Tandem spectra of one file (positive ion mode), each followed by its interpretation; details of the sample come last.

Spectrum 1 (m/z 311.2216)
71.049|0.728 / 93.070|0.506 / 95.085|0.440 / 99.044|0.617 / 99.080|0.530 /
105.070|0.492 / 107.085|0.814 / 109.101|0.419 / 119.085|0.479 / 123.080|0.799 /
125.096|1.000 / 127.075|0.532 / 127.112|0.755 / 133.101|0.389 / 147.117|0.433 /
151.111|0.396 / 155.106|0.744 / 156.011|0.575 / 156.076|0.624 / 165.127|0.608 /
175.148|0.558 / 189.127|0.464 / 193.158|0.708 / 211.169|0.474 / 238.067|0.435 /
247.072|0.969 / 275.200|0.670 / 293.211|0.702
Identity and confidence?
Ion formula C18H31O4+; adduct and structure open. It comes off at 4.0 min.
Assigned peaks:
- 71.049: C4H7O+
- 93.070: C7H9+
- 95.085: C7H11+
- 99.044: C5H7O2+
- 99.080: C6H11O+
- 105.070: C8H9+
- 107.085: C8H11+
- 109.101: C8H13+
- 119.085: C9H11+
- 123.080: C8H11O+
- 125.096: C8H13O+
- 127.075: C7H11O2+
- 127.112: C8H15O+
- 133.101: C10H13+
- 147.117: C11H15+
- 151.111: C10H15O+
- 155.106: C9H15O2+
- 165.127: C11H17O+
- 175.148: C13H19+
- 193.158: C13H21O+
- 211.169: C13H23O2+
- 275.200: C18H27O2+ (2 H2O lost)
- 293.211: C18H29O3+ (H2O lost)

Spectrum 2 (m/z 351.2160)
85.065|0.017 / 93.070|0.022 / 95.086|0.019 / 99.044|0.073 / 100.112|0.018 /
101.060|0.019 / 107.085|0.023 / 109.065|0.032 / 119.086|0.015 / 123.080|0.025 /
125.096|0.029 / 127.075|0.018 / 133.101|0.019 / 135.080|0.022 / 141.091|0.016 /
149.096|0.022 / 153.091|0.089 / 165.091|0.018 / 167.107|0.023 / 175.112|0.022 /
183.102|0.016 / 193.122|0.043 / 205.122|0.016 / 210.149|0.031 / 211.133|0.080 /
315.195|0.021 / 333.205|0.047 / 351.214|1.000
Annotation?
Ion formula C20H31O5+; adduct and structure open. It comes off at 4.1 min.
Assigned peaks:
- 85.065: C5H9O+
- 93.070: C7H9+
- 95.086: C7H11+
- 99.044: C5H7O2+
- 101.060: C5H9O2+
- 107.085: C8H11+
- 109.065: C7H9O+
- 119.086: C9H11+
- 123.080: C8H11O+
- 125.096: C8H13O+
- 127.075: C7H11O2+
- 133.101: C10H13+
- 135.080: C9H11O+
- 141.091: C8H13O2+
- 149.096: C10H13O+
- 153.091: C9H13O2+
- 165.091: C10H13O2+
- 167.107: C10H15O2+
- 175.112: C12H15O+
- 183.102: C10H15O3+
- 193.122: C12H17O2+
- 205.122: C13H17O2+
- 211.133: C12H19O3+
- 315.195: C20H27O3+ (2 H2O lost)
- 333.205: C20H29O4+ (H2O lost)
- 351.214: precursor

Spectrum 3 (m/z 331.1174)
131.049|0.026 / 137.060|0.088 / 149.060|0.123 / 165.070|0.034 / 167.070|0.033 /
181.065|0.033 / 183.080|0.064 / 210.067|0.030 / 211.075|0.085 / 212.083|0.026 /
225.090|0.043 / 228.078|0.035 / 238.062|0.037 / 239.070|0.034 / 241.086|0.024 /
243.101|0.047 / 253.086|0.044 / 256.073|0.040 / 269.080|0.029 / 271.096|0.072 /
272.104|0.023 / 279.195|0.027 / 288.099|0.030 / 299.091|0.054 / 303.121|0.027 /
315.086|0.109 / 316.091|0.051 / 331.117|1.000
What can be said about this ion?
Ion C18H19O6+, likely [M+H]+ of C18H18O6; structure open. It comes off at 4.1 min.
Assigned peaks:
- 131.049: C9H7O+
- 137.060: C8H9O2+
- 149.060: C9H9O2+
- 165.070: C13H9+
- 167.070: C9H11O3+
- 181.065: C13H9O+
- 183.080: C13H11O+
- 210.067: C14H10O2+•
- 211.075: C14H11O2+
- 212.083: C14H12O2+•
- 225.090: C15H13O2+
- 228.078: C14H12O3+•
- 238.062: C15H10O3+•
- 239.070: C15H11O3+ (C3H8O3 lost)
- 241.086: C15H13O3+ (C3H6O3 lost)
- 243.101: C15H15O3+ (C3H4O3 lost)
- 253.086: C16H13O3+ (C2H6O3 lost)
- 256.073: C15H12O4+•
- 269.080: C16H13O4+ (C2H6O2 lost)
- 271.096: C16H15O4+ (C2H4O2 lost)
- 272.104: C16H16O4+•
- 288.099: C16H16O5+•
- 299.091: C17H15O5+ (CH4O lost)
- 303.121: C17H19O5+ (CO lost)
- 315.086: C17H15O6+ (CH4 lost)
- 331.117: precursor

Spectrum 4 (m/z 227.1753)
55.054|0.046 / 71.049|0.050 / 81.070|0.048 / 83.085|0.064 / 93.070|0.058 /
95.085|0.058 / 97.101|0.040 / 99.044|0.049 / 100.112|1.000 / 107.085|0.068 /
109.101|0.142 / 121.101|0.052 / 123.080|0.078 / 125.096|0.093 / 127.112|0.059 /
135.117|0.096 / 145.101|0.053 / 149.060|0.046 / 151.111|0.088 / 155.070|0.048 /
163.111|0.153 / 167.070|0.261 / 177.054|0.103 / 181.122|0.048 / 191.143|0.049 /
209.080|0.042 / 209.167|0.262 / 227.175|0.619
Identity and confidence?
Best ion formula, uncertain: C12H23N2O2+. It comes off at 4.2 min.
Assigned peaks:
- 55.054: C4H7+
- 71.049: C4H7O+
- 81.070: C6H9+
- 83.085: C6H11+
- 93.070: C7H9+
- 95.085: C7H11+
- 99.044: C5H7O2+
- 100.112: C6H14N+
- 107.085: C8H11+
- 109.101: C8H13+
- 121.101: C9H13+
- 123.080: C8H11O+
- 125.096: C8H13O+
- 127.112: C8H15O+
- 135.117: C10H15+ (C2H8N2O2 lost)
- 145.101: C11H13+ (CH10N2O2 lost)
- 151.111: C10H15O+ (C2H8N2O lost)
- 163.111: C11H15O+ (CH8N2O lost)
- 181.122: C11H17O2+ (CH6N2 lost)
- 227.175: precursor

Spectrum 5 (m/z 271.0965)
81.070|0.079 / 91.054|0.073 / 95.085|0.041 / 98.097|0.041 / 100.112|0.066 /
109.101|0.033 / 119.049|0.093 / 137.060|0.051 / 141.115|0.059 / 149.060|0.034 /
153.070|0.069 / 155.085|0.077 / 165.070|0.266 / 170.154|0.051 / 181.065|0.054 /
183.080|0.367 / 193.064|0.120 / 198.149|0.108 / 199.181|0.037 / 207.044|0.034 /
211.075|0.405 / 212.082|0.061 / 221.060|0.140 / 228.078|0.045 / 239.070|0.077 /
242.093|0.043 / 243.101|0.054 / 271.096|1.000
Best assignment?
Ion formula C16H15O4+; adduct and structure open. Class: Stilbenes. Possibly formed in the source. It comes off at 4.3 min.
Assigned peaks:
- 81.070: C6H9+
- 91.054: C7H7+
- 119.049: C8H7O+
- 137.060: C8H9O2+
- 149.060: C9H9O2+
- 153.070: C12H9+
- 155.085: C12H11+
- 165.070: C13H9+
- 181.065: C13H9O+ (C3H6O3 lost)
- 183.080: C13H11O+ (C3H4O3 lost)
- 193.064: C14H9O+ (C2H6O3 lost)
- 211.075: C14H11O2+ (C2H4O2 lost)
- 221.060: C15H9O2+ (CH6O2 lost)
- 228.078: C14H12O3+•
- 239.070: C15H11O3+ (CH4O lost)
- 242.093: C15H14O3+•
- 243.101: C15H15O3+ (CO lost)
- 271.096: precursor

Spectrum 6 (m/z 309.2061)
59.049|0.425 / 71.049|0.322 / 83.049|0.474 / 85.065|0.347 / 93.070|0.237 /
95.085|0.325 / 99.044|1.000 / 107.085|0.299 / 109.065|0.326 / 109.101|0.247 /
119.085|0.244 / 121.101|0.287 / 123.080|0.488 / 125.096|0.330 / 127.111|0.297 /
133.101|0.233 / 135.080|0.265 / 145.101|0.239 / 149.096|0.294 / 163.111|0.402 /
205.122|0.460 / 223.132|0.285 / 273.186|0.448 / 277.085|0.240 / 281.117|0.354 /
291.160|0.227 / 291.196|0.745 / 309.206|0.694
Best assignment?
Ion formula C18H29O4+; adduct and structure open. It comes off at 4.4 min.
Assigned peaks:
- 59.049: C3H7O+
- 71.049: C4H7O+
- 83.049: C5H7O+
- 85.065: C5H9O+
- 93.070: C7H9+
- 95.085: C7H11+
- 99.044: C5H7O2+
- 107.085: C8H11+
- 109.065: C7H9O+
- 109.101: C8H13+
- 119.085: C9H11+
- 121.101: C9H13+
- 123.080: C8H11O+
- 125.096: C8H13O+
- 127.111: C8H15O+
- 133.101: C10H13+
- 135.080: C9H11O+
- 145.101: C11H13+
- 149.096: C10H13O+
- 163.111: C11H15O+
- 205.122: C13H17O2+
- 223.132: C13H19O3+ (C5H10O lost)
- 309.206: precursor

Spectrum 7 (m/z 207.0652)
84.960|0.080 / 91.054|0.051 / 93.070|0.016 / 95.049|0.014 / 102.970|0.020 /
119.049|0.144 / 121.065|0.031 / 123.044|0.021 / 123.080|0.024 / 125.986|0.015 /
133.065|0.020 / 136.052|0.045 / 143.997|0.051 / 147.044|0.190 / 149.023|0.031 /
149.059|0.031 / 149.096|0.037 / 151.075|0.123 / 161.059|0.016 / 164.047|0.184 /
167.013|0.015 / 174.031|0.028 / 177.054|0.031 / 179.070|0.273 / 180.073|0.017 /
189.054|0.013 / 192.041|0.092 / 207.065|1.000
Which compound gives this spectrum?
Ion C11H11O4+, likely [M+H]+ of C11H10O4; structure open. It comes off at 4.4 min.
Assigned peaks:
- 91.054: C7H7+
- 93.070: C7H9+
- 95.049: C6H7O+
- 119.049: C8H7O+ (C3H4O3 lost)
- 121.065: C8H9O+ (C3H2O3 lost)
- 123.044: C7H7O2+ (C4H4O2 lost)
- 123.080: C8H11O+ (C3O3 lost)
- 133.065: C9H9O+ (C2H2O3 lost)
- 136.052: C8H8O2+•
- 147.044: C9H7O2+ (C2H4O2 lost)
- 149.023: C8H5O3+ (C3H6O lost)
- 149.059: C9H9O2+ (C2H2O2 lost)
- 151.075: C9H11O2+ (C2O2 lost)
- 161.059: C10H9O2+ (CH2O2 lost)
- 164.047: C9H8O3+•
- 174.031: C10H6O3+•
- 177.054: C10H9O3+ (CH2O lost)
- 179.070: C10H11O3+ (CO lost)
- 189.054: C11H9O3+ (H2O lost)
- 192.041: C10H8O4+•
- 207.065: precursor

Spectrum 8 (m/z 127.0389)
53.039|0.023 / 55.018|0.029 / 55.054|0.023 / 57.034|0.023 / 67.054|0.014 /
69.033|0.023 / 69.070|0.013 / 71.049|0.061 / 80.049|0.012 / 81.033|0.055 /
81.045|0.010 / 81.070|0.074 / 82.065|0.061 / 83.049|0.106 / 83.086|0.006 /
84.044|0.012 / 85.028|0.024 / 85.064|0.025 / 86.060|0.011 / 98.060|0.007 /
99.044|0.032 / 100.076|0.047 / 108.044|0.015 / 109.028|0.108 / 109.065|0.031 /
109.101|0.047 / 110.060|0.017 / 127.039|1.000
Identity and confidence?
Ion formula C6H7O3+; adduct and structure open. It comes off at 4.4 min.
Assigned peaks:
- 53.039: C4H5+ (C2H2O3 lost)
- 55.018: C3H3O+ (C3H4O2 lost)
- 55.054: C4H7+ (C2O3 lost)
- 57.034: C3H5O+ (C3H2O2 lost)
- 69.033: C4H5O+ (C2H2O2 lost)
- 71.049: C4H7O+ (C2O2 lost)
- 81.033: C5H5O+ (CH2O2 lost)
- 83.049: C5H7O+ (CO2 lost)
- 85.028: C4H5O2+ (C2H2O lost)
- 99.044: C5H7O2+ (CO lost)
- 109.028: C6H5O2+ (H2O lost)
- 127.039: precursor

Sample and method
Source given for the study: built environment
MS platform: Q Exactive
Preparation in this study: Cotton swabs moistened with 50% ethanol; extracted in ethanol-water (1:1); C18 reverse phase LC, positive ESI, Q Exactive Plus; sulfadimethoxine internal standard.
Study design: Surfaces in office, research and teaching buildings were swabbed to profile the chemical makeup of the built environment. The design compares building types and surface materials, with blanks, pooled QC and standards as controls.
Material: cloth surface swab
Extract: 50% ethanol
Surface location: elevatorFloor
Setting: research building
Method: C18 positive ESI Q Exactive Plus
Data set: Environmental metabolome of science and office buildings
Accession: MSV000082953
